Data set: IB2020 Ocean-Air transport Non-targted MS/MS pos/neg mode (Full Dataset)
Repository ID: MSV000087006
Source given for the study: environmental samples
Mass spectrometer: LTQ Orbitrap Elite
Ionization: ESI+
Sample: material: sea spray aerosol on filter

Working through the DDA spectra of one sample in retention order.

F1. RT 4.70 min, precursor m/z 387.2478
• [100.1116, 590] C6H14N+
• [210.1483, 10000] C12H20NO2+ loss of C7H15NO4
• [211.1516, 1284]
• [227.1749, 732] C12H23N2O2+ loss of C7H12O4
• [228.1589, 2556] C12H22NO3+ loss of C7H13NO3
• [229.1622, 368]
• [242.1745, 2406] C13H24NO3+ loss of C6H11NO3
• [243.1777, 362]
• [245.1852, 449] C12H25N2O3+ loss of C7H10O3
• [259.2009, 554] C13H27N2O3+ loss of C6H8O3
• [337.2113, 1835] C18H29N2O4+ loss of CH6O2
• [338.2145, 415]
• [355.2218, 385]
• [369.2373, 818] C19H33N2O5+ loss of H2O
Assignment: Likely formula C19H34N2O6 ([M+H]+, ion C19H35N2O6+).

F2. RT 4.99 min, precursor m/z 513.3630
• [128.1065, 5874] C7H14NO+
• [210.1481, 9233] C12H20NO2+
• [227.1747, 1439] C12H23N2O2+
• [228.1585, 2642] C12H22NO3+
• [242.1742, 4270] C13H24NO3+
• [255.1695, 10000] C13H23N2O3+
• [259.2008, 3096] C13H27N2O3+
• [337.2111, 3726] C18H29N2O4+ loss of C8H20N2O2
• [354.2736, 2908] C19H36N3O3+ loss of C7H13NO3
• [369.2369, 3335] C19H33N2O5+ loss of C7H16N2O
• [371.3002, 1266] C19H39N4O3+ loss of C7H10O3
• [481.3369, 1698] C25H45N4O5+ loss of CH4O
• [485.3680, 1516] C25H49N4O5+ loss of CO
• [513.3596, 2354] C26H49N4O6+ (precursor)
Assignment: Likely formula C26H48N4O6 ([M+H]+, ion C26H49N4O6+).
Ranked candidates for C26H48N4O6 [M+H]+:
- COC(=O)CCCCC(=O)NCCCCCCNC(=O)CCCCC(=O)NCCCCCCNC=O (in silico) (0.12)
- none of these (0.88)

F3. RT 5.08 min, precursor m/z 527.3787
• [142.1218, 5591] C8H16NO+
• [210.1480, 10000] C12H20NO2+
• [228.1584, 3955] C12H22NO3+
• [242.1735, 4500] C13H24NO3+
• [259.2008, 2152] C13H27N2O3+
• [268.2019, 1638]
• [269.1848, 6953] C14H25N2O3+
• [336.2278, 1044] C20H32O4+•
• [337.2104, 2883] C18H29N2O4+ loss of C9H22N2O2
• [368.2878, 2108]
• [369.2365, 2844] C19H33N2O5+ loss of C8H18N2O
• [385.3172, 806]
• [495.3524, 1267] C26H47N4O5+ loss of CH4O
• [527.3772, 1934] C27H51N4O6+ (precursor)
Assignment: Likely formula C27H50N4O6 ([M+H]+, ion C27H51N4O6+). Class: Fatty Acyls.
Ranked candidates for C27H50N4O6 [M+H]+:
- COC(=O)CCCCC(=O)NCCCCCCNC(=O)CCCCC(=O)NCCCCCCNC(C)=O (in silico) (0.13)
- none of these (0.87)

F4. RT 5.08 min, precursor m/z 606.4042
• [59.0494, 616] C3H7O+
• [87.0435, 849] C4H7O2+
• [89.0591, 8306] C4H9O2+
• [96.0799, 578]
• [103.0745, 1036] C5H11O2+
• [107.0696, 828] C4H11O3+
• [117.0903, 1199] C6H13O2+
• [131.0695, 913] C6H11O3+
• [133.0853, 10000] C6H13O3+
• [137.1229, 383]
• [147.1005, 414] C7H15O3+
• [177.1109, 2269] C8H17O4+
• [327.3423, 619]
• [452.3114, 408]
Assignment: Likely formula C27H56O13 ([M+NH4]+, ion C27H60NO13+). Class: Organooxygen compounds.

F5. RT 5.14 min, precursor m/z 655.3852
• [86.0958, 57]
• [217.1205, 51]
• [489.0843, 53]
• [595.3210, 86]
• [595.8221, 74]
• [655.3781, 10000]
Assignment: Not annotated.

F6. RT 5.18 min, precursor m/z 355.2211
• [100.1115, 218]
• [128.0701, 764] C6H10NO2+
• [140.0701, 421] C7H10NO2+
• [182.1532, 432] C11H20NO+ loss of C7H11NO4
• [210.1481, 10000] C12H20NO2+ loss of C6H11NO3
• [227.1746, 674] C12H23N2O2+ loss of C6H8O3
• [228.1585, 1266] C12H22NO3+ loss of C6H9NO2
• [309.2161, 240]
• [337.2109, 2891] C18H29N2O4+ loss of H2O
• [355.2216, 434] C18H31N2O5+ (precursor)
Assignment: Likely formula C18H30N2O5 ([M+H]+, ion C18H31N2O5+).

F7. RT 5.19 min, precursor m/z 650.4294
• [59.0487, 1110] C3H7O+
• [87.0435, 1451] C4H7O2+
• [89.0591, 9937] C4H9O2+
• [101.0594, 318]
• [103.0746, 675] C5H11O2+
• [107.0696, 751] C4H11O3+
• [117.0905, 1299] C6H13O2+
• [129.0903, 289]
• [131.0696, 446] C6H11O3+
• [133.0853, 10000] C6H13O3+
• [134.0889, 395]
• [147.1008, 781] C7H15O3+
• [177.1114, 2009] C8H17O4+
• [191.1268, 400] C9H19O4+
Assignment: Likely formula C29H60O14 ([M+NH4]+, ion C29H64NO14+). Class: Organooxygen compounds.

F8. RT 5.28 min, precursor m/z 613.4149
• [209.1637, 941] C12H21N2O+
• [210.1479, 10000] C12H20NO2+
• [227.1744, 909] C12H23N2O2+
• [228.1584, 4133] C12H22NO3+
• [242.1739, 2549] C13H24NO3+
• [245.1848, 760] C12H25N2O3+
• [259.2005, 1257] C13H27N2O3+
• [336.2263, 1963] C18H30N3O3+
• [337.2101, 4607] C18H29N2O4+
• [355.2207, 1447] C18H31N2O5+
• [369.2365, 1868] C19H33N2O5+
• [436.3151, 849] C24H42N3O4+ loss of C7H15NO4
• [454.3250, 967] C24H44N3O5+ loss of C7H13NO3
• [468.3405, 870] C25H46N3O5+ loss of C6H11NO3
Assignment: Likely formula C31H56N4O8 ([M+H]+, ion C31H57N4O8+). Class: Fatty Acyls.

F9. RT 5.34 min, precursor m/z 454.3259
• [100.1117, 384] C6H14N+
• [114.0907, 213] C6H12NO+
• [156.1013, 253] C8H14NO2+
• [204.1592, 249] C10H22NO3+
• [209.1642, 771] C12H21N2O+
• [210.1484, 3186] C12H20NO2+
• [226.1899, 177] C12H24N3O+
• [227.1747, 255] C12H23N2O2+
• [228.1588, 1119] C12H22NO3+
• [327.2624, 1036] C18H35N2O3+ loss of C6H9NO2
• [336.2268, 1283] C18H30N3O3+ loss of C6H14O2
• [337.2088, 828]
• [436.3149, 3618] C24H42N3O4+ loss of H2O
• [454.3275, 10000] C24H44N3O5+ (precursor)
Assignment: Likely formula C24H43N3O5 ([M+H]+, ion C24H44N3O5+).

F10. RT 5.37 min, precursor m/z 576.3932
• [59.0488, 1265] C3H7O+
• [87.0435, 1311] C4H7O2+
• [89.0592, 9478] C4H9O2+
• [101.0593, 665] C5H9O2+
• [103.0749, 1908] C5H11O2+
• [107.0698, 774] C4H11O3+
• [117.0905, 1448] C6H13O2+
• [129.0904, 392]
• [131.0699, 621] C6H11O3+
• [133.0854, 10000] C6H13O3+
• [147.1011, 2318] C7H15O3+
• [175.1324, 407] C9H19O3+
• [177.1116, 1901] C8H17O4+
• [191.1270, 757] C9H19O4+
Assignment: Likely formula C26H54O12 ([M+NH4]+, ion C26H58NO12+). Class: Organooxygen compounds.
Ranked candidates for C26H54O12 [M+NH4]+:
- COCCOCCOCCOCCOCCOCCOCCOCCOCCOCCOCCOC(C)C (0.21)
- CCCOCCOCCOCCOCCOCCOCCOCCOCCOCCOCCOCCOC (0.09)
- CCCOCCOCCOCCOCC(COCCOCCOCCOC)OCCOCCOCCOC (0.04)
- none of these (0.66)

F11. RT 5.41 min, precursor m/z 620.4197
• [59.0499, 616]
• [87.0435, 1666] C4H7O2+
• [89.0592, 10000] C4H9O2+
• [101.0596, 836] C5H9O2+
• [103.0748, 2681] C5H11O2+
• [107.0701, 1288] C4H11O3+
• [129.0910, 712] C7H13O2+
• [131.0703, 596] C6H11O3+
• [133.0854, 9229] C6H13O3+
• [147.1009, 3447] C7H15O3+
• [177.1109, 1406] C8H17O4+
• [191.1275, 892] C9H19O4+
• [194.1163, 663] C11H16NO2+
• [292.1175, 728] C15H18NO5+
Assignment: Likely formula C28H58O13 ([M+NH4]+, ion C28H62NO13+). Class: Organooxygen compounds.

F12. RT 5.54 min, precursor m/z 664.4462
• [59.0496, 641] C3H7O+
• [87.0435, 1600] C4H7O2+
• [89.0592, 10000] C4H9O2+
• [101.0591, 630] C5H9O2+
• [103.0747, 2054] C5H11O2+
• [107.0700, 927] C4H11O3+
• [117.0539, 491] C5H9O3+
• [129.0905, 547] C7H13O2+
• [131.0696, 581] C6H11O3+
• [133.0853, 9375] C6H13O3+
• [147.1007, 2015] C7H15O3+
• [177.1115, 1483] C8H17O4+
• [191.1278, 651] C9H19O4+
• [303.1343, 358]
Assignment: Likely formula C30H62O14 ([M+NH4]+, ion C30H66NO14+). Class: Organooxygen compounds.

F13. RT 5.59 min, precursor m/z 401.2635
• [100.1117, 1194] C6H14N+
• [128.0704, 280]
• [210.1485, 10000] C12H20NO2+ loss of C8H17NO4
• [211.1518, 1317]
• [227.1751, 629] C12H23N2O2+ loss of C8H14O4
• [228.1591, 1826] C12H22NO3+ loss of C8H15NO3
• [242.1747, 3835] C13H24NO3+ loss of C7H13NO3
• [243.1780, 576]
• [259.2012, 1650] C13H27N2O3+ loss of C7H10O3
• [337.2116, 1555] C18H29N2O4+ loss of C2H8O2
• [338.2149, 341]
• [369.2377, 1338] C19H33N2O5+ loss of CH4O
• [370.2409, 311]
• [401.2639, 291] C20H37N2O6+ (precursor)
Assignment: Likely formula C20H36N2O6 ([M+H]+, ion C20H37N2O6+). Class: Fatty Acyls.
Ranked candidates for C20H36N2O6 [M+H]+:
- COC(=O)CCCCC(=O)NCCCCCCNC(=O)CCCCC(=O)OC (0.24)
- O=C(O)CCCCCC(=O)NCCCCCCNC(=O)CCCCCC(=O)O (0.03)
- none of these (0.73)

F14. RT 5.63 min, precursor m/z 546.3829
• [59.0495, 2495] C3H7O+
• [87.0436, 1101] C4H7O2+
• [89.0593, 10000] C4H9O2+
• [101.0593, 1980] C5H9O2+
• [103.0748, 7837] C5H11O2+
• [107.0697, 823] C4H11O3+
• [117.0542, 1119] C5H9O3+
• [131.0693, 713] C6H11O3+
• [133.0855, 6860] C6H13O3+
• [147.1010, 6084] C7H15O3+
• [161.1165, 1175] C8H17O3+
• [177.1113, 900] C8H17O4+
• [191.1274, 1714] C9H19O4+
• [205.1430, 1149] C10H21O4+
Assignment: Likely formula C25H52O11 ([M+NH4]+, ion C25H56NO11+). Class: Organooxygen compounds.

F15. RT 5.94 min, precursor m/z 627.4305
• [209.1642, 901] C12H21N2O+
• [210.1482, 10000] C12H20NO2+
• [211.1517, 984]
• [227.1748, 802] C12H23N2O2+
• [228.1587, 2751] C12H22NO3+
• [242.1744, 4465] C13H24NO3+
• [259.2008, 1847] C13H27N2O3+
• [336.2271, 1285] C18H30N3O3+
• [337.2103, 2954] C18H29N2O4+
• [338.2142, 575]
• [369.2368, 2703] C19H33N2O5+
• [467.3574, 667] C25H47N4O4+ loss of C7H12O4
• [468.3414, 1057] C25H46N3O5+ loss of C7H13NO3
• [485.3680, 657] C25H49N4O5+ loss of C7H10O3
Assignment: Likely formula C32H58N4O8 ([M+H]+, ion C32H59N4O8+). Class: Fatty Acyls.

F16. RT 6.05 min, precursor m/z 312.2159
• [149.1320, 3606] C11H17+ loss of C6H13NO4
• [167.1425, 2003] C11H19O+ loss of C6H11NO3
• [184.1690, 1416] C11H22NO+ loss of C6H8O3
• [185.1730, 329]
• [211.1510, 214]
• [250.2158, 252]
• [266.2106, 1813] C16H28NO2+ loss of CH2O2
• [276.1947, 451] C17H26NO2+ loss of 2 H2O
• [294.2054, 10000] C17H28NO3+ loss of H2O
Assignment: The ion is C17H30NO4+.

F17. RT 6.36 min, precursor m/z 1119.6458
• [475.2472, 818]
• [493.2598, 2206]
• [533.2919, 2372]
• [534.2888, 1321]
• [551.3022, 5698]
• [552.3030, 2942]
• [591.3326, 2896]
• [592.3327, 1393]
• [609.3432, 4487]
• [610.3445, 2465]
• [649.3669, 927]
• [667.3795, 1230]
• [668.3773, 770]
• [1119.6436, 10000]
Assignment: No confident match or formula.

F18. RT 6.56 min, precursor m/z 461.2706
• [371.2387, 55]
• [389.2495, 2484] C18H38NaO7+ loss of C3H4O2
• [390.2526, 312]
• [461.2699, 10000] C21H42NaO9+ (precursor)
Assignment: Likely formula C21H42O9 ([M+Na]+, ion C21H42NaO9+).
Ranked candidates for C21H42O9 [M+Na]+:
- CCCCCCOCCOCCOCCOCCOCCOCCOCCC(=O)O (0.49)
- CC(O)COC(C)COC(C)COC(C)COC(C)COC(C)COCCC(=O)O (0.04)
- CC(O)COC(C)COC(C)COC(C)COC(C)COC(C)COC(C)C(=O)O (in silico) (0.04)
- none of these (0.43)

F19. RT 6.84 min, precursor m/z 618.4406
• [59.0469, 2218]
• [59.0499, 5532]
• [87.0443, 750] C4H7O2+
• [89.0592, 5596] C4H9O2+
• [99.0804, 799] C6H11O+
• [103.0754, 873] C5H11O2+
• [115.0753, 889] C6H11O2+
• [117.0906, 10000] C6H13O2+
• [133.0854, 4202] C6H13O3+
• [147.1020, 584]
• [175.1323, 2544] C9H19O3+
• [177.1111, 1940] C8H17O4+
• [195.1220, 1501] C8H19O5+
• [233.1749, 853]
Assignment: Likely formula C29H60O12 ([M+NH4]+, ion C29H64NO12+). Class: Organooxygen compounds.
Ranked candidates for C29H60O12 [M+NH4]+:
- CC(CO)OCC(C)OCC(C)OCC(C)OCC(C)OCC(C)OCC(C)OCCOCCOCCOCCO (in silico) (0.19)
- none of these (0.81)

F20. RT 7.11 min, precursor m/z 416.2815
• [81.0694, 511] C6H9+
• [83.0850, 590] C6H11+
• [95.0849, 863] C7H11+
• [97.1006, 564] C7H13+
• [109.1006, 967] C8H13+
• [123.1163, 1086] C9H15+
• [126.0214, 10000] C2H8NO3S+
• [137.1319, 580] C10H17+
• [249.2568, 557]
• [273.2566, 1108] C20H33+ loss of C2H9NO4S
• [278.1414, 502]
• [291.2672, 1459] C20H35O+ loss of C2H7NO3S
• [292.2705, 625]
• [416.2788, 2279] C22H42NO4S+ (precursor)
Assignment: Tentative: FA 20:2 amide of taurine (C22H41NO4S, [M+H]+). Class: N-acyl amide.
